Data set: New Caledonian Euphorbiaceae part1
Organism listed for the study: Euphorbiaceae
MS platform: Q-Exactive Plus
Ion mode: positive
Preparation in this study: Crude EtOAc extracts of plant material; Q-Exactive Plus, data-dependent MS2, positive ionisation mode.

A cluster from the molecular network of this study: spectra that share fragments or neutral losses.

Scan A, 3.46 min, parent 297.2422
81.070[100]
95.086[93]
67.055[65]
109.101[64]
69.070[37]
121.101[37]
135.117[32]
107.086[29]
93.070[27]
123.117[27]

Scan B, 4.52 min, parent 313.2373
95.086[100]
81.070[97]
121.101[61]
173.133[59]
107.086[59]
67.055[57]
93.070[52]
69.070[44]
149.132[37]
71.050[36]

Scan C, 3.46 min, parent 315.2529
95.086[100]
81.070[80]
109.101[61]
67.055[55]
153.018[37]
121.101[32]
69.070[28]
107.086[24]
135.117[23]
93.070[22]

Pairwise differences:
C - A: 18.011 (+H2O)
B - A: 15.995 (+O)

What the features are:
A: Lipid FA 18:1;O2 (C18H34O4, [M+H-H2O]+), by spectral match. Compound class: fatty acid.
C: Level 3: C18H34O4 | [M+H]+ | FA 18:1;O2 or isomer. Only the carbons, unsaturation and extra oxygens of the chain are known. Compound class: fatty acid.
B: Fragment formulas: 107.086 C8H11+, 95.086 C7H11+, 81.070 C6H9+. [M+H]+ of C18H32O4. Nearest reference: FA 18:2;O2; the fit is partial. (fatty acid)
